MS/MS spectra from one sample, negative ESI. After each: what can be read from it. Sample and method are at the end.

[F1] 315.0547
{87.009, 19} C3H3O3- / {102.986, 3} / {108.022, 5} / {120.997, 11} C3H5O3S- / {134.037, 36} C8H6O2-• / {149.061, 7} C9H9O2- / {183.049, 100} C9H11O2S- / {184.052, 5} / {193.051, 47} C10H9O4- / {227.038, 88} C10H11O4S- / {228.042, 5} / {271.065, 19} C12H15O5S- / {315.054, 29} C13H15O7S- precursor
Call: Likely formula C13H16O7S ([M-H]-, ion C13H15O7S-). (p = 1.00). Energy setting: 27.5.

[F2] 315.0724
{108.022, 100} C6H4O2-• / {109.030, 22} C6H5O2- / {152.012, 60} C7H4O4-• / {153.020, 20} C7H5O4- / {315.072, 67} C13H15O9- precursor
Call: Likely formula C13H16O9 ([M-H]-, ion C13H15O9-). (p = 1.00). Energy setting: 27.5.
Possible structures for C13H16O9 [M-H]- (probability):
0.15 gentisic acid 5-O-beta-glucoside, O=C(O)c1cc(OC2OC(CO)C(O)C(O)C2O)ccc1O
0.04 Protocatechuic acid 4-O-beta-glucoside, O=C(O)c1ccc(OC2OC(CO)C(O)C(O)C2O)c(O)c1
0.03 2,3-dihydroxybenzoic acid 3-O-glucoside, O=C(O)c1cccc(OC2OC(CO)C(O)C(O)C2O)c1O
0.03 2,5-dihydroxybenzoic acid 2-O-glucoside, O=C(O)c1cc(O)ccc1OC1OC(CO)C(O)C(O)C1O
0.75 not listed

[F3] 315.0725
{108.022, 100} C6H4O2-• / {109.030, 27} C6H5O2- / {152.012, 61} C7H4O4-• / {153.020, 25} C7H5O4- / {315.072, 73} C13H15O9- precursor
Call: Likely formula C13H16O9 ([M-H]-, ion C13H15O9-). (p = 1.00). Energy setting: 27.5.
Possible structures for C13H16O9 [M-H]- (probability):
0.15 gentisic acid 5-O-beta-glucoside, O=C(O)c1cc(OC2OC(CO)C(O)C(O)C2O)ccc1O
0.04 Protocatechuic acid 4-O-beta-glucoside, O=C(O)c1ccc(OC2OC(CO)C(O)C(O)C2O)c(O)c1
0.03 2,3-dihydroxybenzoic acid 3-O-glucoside, O=C(O)c1cccc(OC2OC(CO)C(O)C(O)C2O)c1O
0.03 2,5-dihydroxybenzoic acid 2-O-glucoside, O=C(O)c1cc(O)ccc1OC1OC(CO)C(O)C(O)C1O
0.75 not listed

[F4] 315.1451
{69.035, 4} / {161.097, 4} / {179.108, 15} C11H15O2- / {197.118, 100} C11H17O3- / {198.122, 4} / {241.108, 19} C12H17O5- / {299.992, 4} / {315.145, 37} C15H23O7- precursor
Call: Composition C15H23O7-; not identified further. (p = 1.00). Energy setting: 27.5.

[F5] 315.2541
{59.014, 1} C2H3O2- / {95.050, 6} C6H7O- / {96.960, 1} / {125.097, 1} C8H13O- / {127.113, 3} C8H15O- / {141.129, 5} C9H17O- / {143.108, 1} C8H15O2- / {155.108, 1} C9H15O2- / {157.123, 1} C9H17O2- / {171.103, 2} C9H15O3- / {171.139, 2} C10H19O2- / {201.114, 2} C10H17O4- / {217.072, 1} / {246.123, 1} / {269.250, 1} C17H33O2- / {278.114, 7} / {279.232, 2} / {286.984, 1} / {297.244, 9} C18H33O3- / {298.246, 1} / {313.238, 5} / {315.254, 100} C18H35O4- precursor
Call: Composition C18H35O4-; not identified further. (p = 1.00). Energy setting: 27.5.

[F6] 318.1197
{59.014, 92} C2H3O2- / {71.014, 70} C3H3O2- / {72.993, 10} C2HO3- / {73.030, 10} C3H5O2- / {74.025, 10} C2H4NO2- / {74.991, 11} / {80.050, 11} C5H6N- / {82.030, 9} C4H4NO- / {85.030, 15} C4H5O2- / {89.025, 54} C3H5O3- / {95.014, 8} C5H3O2- / {101.024, 23} C4H5O3- / {112.041, 15} C5H6NO2- / {112.077, 100} C6H10NO- / {113.025, 34} C5H5O3- / {119.035, 22} C4H7O4- / {120.996, 14} / {124.041, 32} C6H6NO2- / {138.056, 20} C7H8NO2- / {142.051, 34} C6H8NO3- / {156.067, 33} C7H10NO3- / {318.120, 30} C13H20NO8- precursor
Call: Composition C13H20NO8-; not identified further. (p = 1.00). Energy setting: 27.5.

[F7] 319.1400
{59.014, 100} C2H3O2- / {71.014, 26} C3H3O2- / {73.030, 30} C3H5O2- / {83.014, 7} C4H3O2- / {85.030, 7} C4H5O2- / {89.025, 7} C3H5O3- / {101.025, 21} C4H5O3- / {113.025, 8} C5H5O3- / {135.045, 5} C8H7O2- / {156.997, 6} / {161.025, 4} / {231.066, 8} C13H11O4- / {319.137, 5}
Call: Composition C14H23O8-; not identified further. (p = 1.00). Energy setting: 27.5.

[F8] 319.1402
{58.006, 2} / {59.014, 37} C2H3O2- / {71.014, 23} C3H3O2- / {83.014, 2} / {85.030, 6} C4H5O2- / {87.009, 2} / {89.025, 15} C3H5O3- / {101.024, 15} C4H5O3- / {111.082, 19} C7H11O- / {113.025, 8} C5H5O3- / {119.035, 7} C4H7O4- / {139.077, 5} C8H11O2- / {157.087, 69} C8H13O3- / {158.090, 3} / {319.140, 100} C14H23O8- precursor
Call: Likely formula C14H24O8 ([M-H]-, ion C14H23O8-). (p = 0.99). Energy setting: 27.5.
Possible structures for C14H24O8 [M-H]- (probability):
0.09 O=C(O)C(OC1OC(CO)C(O)C(O)C1O)C1CCCCC1 (in silico)
0.03 C=CCCCCC(OC1OC(CO)C(O)C(O)C1O)C(=O)O (in silico)
0.88 not listed

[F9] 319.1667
{58.030, 9} C2H4NO- / {72.009, 4} C2H2NO2- / {82.066, 2} / {91.055, 9} C7H7- / {112.077, 3} / {118.066, 3} / {129.104, 75} C6H13N2O- / {130.107, 2} / {147.045, 26} C9H7O2- / {153.104, 3} C8H13N2O- / {154.087, 12} C8H12NO2- / {164.072, 64} C9H10NO2- / {165.075, 3} / {171.114, 56} C8H15N2O2- / {233.166, 40} C14H21N2O- / {234.169, 3} / {275.177, 6} C16H23N2O2- / {319.166, 100} C17H23N2O4- precursor
Call: Composition C17H23N2O4-; not identified further. (p = 1.00). Energy setting: 27.5.

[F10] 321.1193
{55.019, 5} C3H3O- / {57.035, 22} C3H5O- / {59.014, 11} C2H3O2- / {71.014, 8} C3H3O2- / {83.014, 10} C4H3O2- / {85.030, 100} C4H5O2- / {101.024, 5} C4H5O3- / {111.009, 36} C5H3O3- / {115.077, 16} C6H11O2- / {129.020, 39} C5H5O4- / {205.035, 21} C7H9O7- / {223.046, 3}
Call: Likely formula C13H22O9 ([M-H]-, ion C13H21O9-). (p = 0.98). Energy setting: 27.5.

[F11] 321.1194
{55.019, 4} C3H3O- / {57.035, 21} C3H5O- / {59.014, 4} C2H3O2- / {71.014, 9} C3H3O2- / {83.014, 12} C4H3O2- / {85.030, 100} C4H5O2- / {101.025, 7} C4H5O3- / {111.009, 33} C5H3O3- / {115.077, 17} C6H11O2- / {129.020, 43} C5H5O4- / {205.036, 24} C7H9O7- / {223.047, 6} C7H11O8- / {321.118, 3} C13H21O9- precursor
Call: Likely formula C13H22O9 ([M-H]-, ion C13H21O9-). (p = 0.98). Energy setting: 27.5.

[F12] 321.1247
{117.035, 5} C8H5O- / {119.050, 100} C8H7O- / {120.054, 4} / {145.030, 23} C9H5O2- / {158.061, 14} C10H8NO- / {162.056, 8} C9H8NO2- / {175.088, 40} C10H11N2O- / {201.067, 14} C11H9N2O2- / {321.125, 82} C19H17N2O3- precursor
Call: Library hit: N-(p-Coumaroyl) serotonin; C19H18N2O3; [M-H]-; c1(O)ccc2[nH]cc(CCNC(=O)C=Cc3ccc(O)cc3)c2c1. Energy setting: 27.5.

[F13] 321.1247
{117.035, 5} C8H5O- / {119.050, 100} C8H7O- / {120.054, 5} / {145.030, 22} C9H5O2- / {158.061, 14} C10H8NO- / {162.056, 7} C9H8NO2- / {175.088, 40} C10H11N2O- / {201.067, 17} C11H9N2O2- / {321.125, 69} C19H17N2O3- precursor
Call: [M-H]- of N-(p-Coumaroyl) serotonin (C19H18N2O3); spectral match. O=C(C=Cc1ccc(O)cc1)NCCc1c[nH]c2ccc(O)cc12 A positional isomer or stereoisomer could give the same spectrum. Energy setting: 27.5.

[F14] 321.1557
{59.014, 100} C2H3O2- / {71.014, 5} C3H3O2- / {85.030, 8} C4H5O2- / {89.025, 7} C3H5O3- / {101.025, 4} / {129.019, 4} C5H5O4-
Call: Likely formula C14H26O8 ([M-H]-, ion C14H25O8-). (p = 0.71). Energy setting: 27.5.

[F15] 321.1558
{59.014, 100} C2H3O2- / {71.014, 5} C3H3O2- / {89.024, 5} C3H5O3-
Call: Likely formula C14H26O8 ([M-H]-, ion C14H25O8-). (p = 0.71). Energy setting: 27.5.

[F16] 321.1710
{57.034, 6} C3H5O- / {71.050, 11} C4H7O- / {81.035, 8} C5H5O- / {93.035, 11} C6H5O- / {95.050, 71} C6H7O- / {97.066, 9} C6H9O- / {107.050, 12} C7H7O- / {109.066, 20} C7H9O- / {111.045, 11} C6H7O2- / {121.030, 10} C7H5O2- / {123.082, 9} C8H11O- / {125.097, 60} C8H13O- / {135.045, 8} C8H7O2- / {149.061, 15} C9H9O2- / {151.077, 100} C9H11O2- / {167.072, 9} C9H11O3- / {171.103, 20} C9H15O3- / {185.118, 20} C10H17O3- / {223.134, 9} C13H19O3- / {265.145, 34} C15H21O4- / {303.161, 14} C18H23O4- / {321.171, 42} C18H25O5- precursor
Call: Likely formula C18H26O5 ([M-H]-, ion C18H25O5-). (p = 0.99). Energy setting: 27.5.

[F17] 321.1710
{59.014, 20} C2H3O2- / {71.050, 25} C4H7O- / {81.035, 9} C5H5O- / {93.035, 11} C6H5O- / {95.050, 71} C6H7O- / {97.066, 11} C6H9O- / {107.050, 15} C7H7O- / {109.066, 26} C7H9O- / {111.045, 14} C6H7O2- / {123.082, 9} C8H11O- / {125.097, 59} C8H13O- / {135.045, 14} C8H7O2- / {137.061, 11} C8H9O2- / {149.061, 17} C9H9O2- / {151.077, 100} C9H11O2- / {167.072, 15} C9H11O3- / {171.103, 25} C9H15O3- / {185.119, 24} C10H17O3- / {223.133, 12} / {265.145, 42} C15H21O4- / {303.161, 28} C18H23O4- / {321.172, 76} C18H25O5- precursor
Call: Likely formula C18H26O5 ([M-H]-, ion C18H25O5-). (p = 0.99). Energy setting: 27.5.

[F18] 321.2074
{59.014, 100} C2H3O2- / {96.960, 6} / {289.181, 5} C18H25O3- / {321.207, 53} C19H29O4- precursor
Call: Likely formula C19H30O4 ([M-H]-, ion C19H29O4-). (p = 0.97). Energy setting: 27.5.

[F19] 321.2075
{59.014, 11} C2H3O2- / {71.050, 26} C4H7O- / {81.035, 8} C5H5O- / {83.050, 5} C5H7O- / {95.050, 5} C6H7O- / {109.029, 6} C6H5O2- / {109.066, 10} C7H9O- / {111.045, 63} C6H7O2- / {130.088, 18} / {137.061, 11} C8H9O2- / {149.098, 8} C10H13O- / {151.077, 6} C9H11O2- / {177.129, 26} C12H17O- / {195.139, 5} C12H19O2- / {233.155, 8} C15H21O2- / {235.133, 8} / {249.149, 6} C15H21O3- / {289.181, 15} C18H25O3- / {303.159, 5} / {303.197, 5} C19H27O3- / {306.184, 6} C18H26O4-• / {321.207, 100} C19H29O4- precursor
Call: Likely formula C19H30O4 ([M-H]-, ion C19H29O4-). (p = 0.97). Energy setting: 27.5.

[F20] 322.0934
{59.014, 43} C2H3O2- / {71.014, 19} C3H3O2- / {84.046, 13} C4H6NO- / {85.030, 4} C4H5O2- / {88.041, 38} C3H6NO2- / {89.025, 15} C3H5O3- / {101.024, 10} C4H5O3- / {113.024, 8} C5H5O3- / {116.051, 14} C8H6N- / {118.052, 3} / {119.035, 5} C4H7O4- / {130.051, 17} C5H8NO3- / {133.030, 6} C8H5O2- / {134.038, 4} / {135.045, 36} C8H7O2- / {160.042, 22} C9H6NO2- / {160.062, 100} C6H10NO4- / {161.025, 17} C9H5O3- / {179.035, 27} C9H7O4- / {202.051, 9} C11H8NO3- / {262.072, 13} C13H12NO5- / {322.093, 19} C15H16NO7- precursor
Call: Composition C15H16NO7-; not identified further. (p = 0.93). Energy setting: 27.5.

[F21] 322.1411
{59.014, 20} C2H3O2- / {71.014, 6} C3H3O2- / {82.030, 4} C4H4NO- / {89.024, 5} C3H5O3- / {101.025, 6} C4H5O3- / {145.077, 100} C9H9N2- / {146.081, 4} / {188.083, 77} C10H10N3O- / {189.087, 4} / {214.099, 31} C12H12N3O- / {256.109, 21} C14H14N3O2- / {322.141, 12} C15H20N3O5- precursor
Call: Likely formula C15H21N3O5 ([M-H]-, ion C15H20N3O5-). (p = 0.96). Energy setting: 27.5.

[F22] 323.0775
{59.014, 100} C2H3O2- / {85.030, 4} C4H5O2- / {93.035, 49} C6H5O- / {96.960, 4} / {135.045, 3} / {137.025, 70} C7H5O3- / {173.046, 4} / {179.034, 4} / {251.072, 4} / {281.068, 6} C13H13O7-
Call: Likely formula C15H16O8 ([M-H]-, ion C15H15O8-). (p = 0.88). Energy setting: 27.5.

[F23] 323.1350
{59.014, 100} C2H3O2- / {68.998, 9} C3HO2- / {71.014, 44} C3H3O2- / {72.993, 5} C2HO3- / {85.030, 13} C4H5O2- / {89.025, 42} C3H5O3- / {95.014, 3} / {96.993, 8} C4HO3- / {101.025, 28} C4H5O3- / {113.025, 15} C5H5O3- / {119.035, 18} C4H7O4- / {143.035, 4} / {148.004, 3} / {161.046, 4} / {163.027, 6} / {178.051, 6} / {264.052, 8} / {323.135, 72} C13H23O9- precursor
Call: Composition C13H23O9-; not identified further. (p = 1.00). Energy setting: 27.5.

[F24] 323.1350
{59.014, 100} C2H3O2- / {71.014, 7} C3H3O2- / {89.024, 5} C3H5O3- / {101.024, 4} C4H5O3- / {113.025, 4} C5H5O3- / {161.046, 4} / {323.135, 3} C13H23O9- precursor
Call: Composition C13H23O9-; not identified further. (p = 1.00). Energy setting: 27.5.

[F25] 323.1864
{57.035, 23} C3H5O- / {59.014, 100} C2H3O2- / {71.014, 12} C3H3O2- / {71.050, 47} C4H7O- / {95.051, 26} C6H7O- / {96.960, 31} / {109.066, 18} C7H9O- / {119.051, 31} C8H7O- / {125.097, 26} C8H13O- / {135.009, 11} / {135.082, 19} C9H11O- / {171.103, 12} C9H15O3- / {177.129, 12} C12H17O- / {189.129, 14} C13H17O- / {209.119, 11} C12H17O3- / {237.150, 59} C14H21O3- / {249.150, 20} C15H21O3- / {261.186, 13} C17H25O2- / {287.165, 27} C18H23O3- / {305.176, 93} C18H25O4- / {305.213, 30} / {323.186, 51} C18H27O5- precursor
Call: Composition C18H27O5-; not identified further. (p = 1.00). Energy setting: 27.5.

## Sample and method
Organism listed for the study: Phyllostachys edulis
Mass spectrometer: Q Exactive
Study: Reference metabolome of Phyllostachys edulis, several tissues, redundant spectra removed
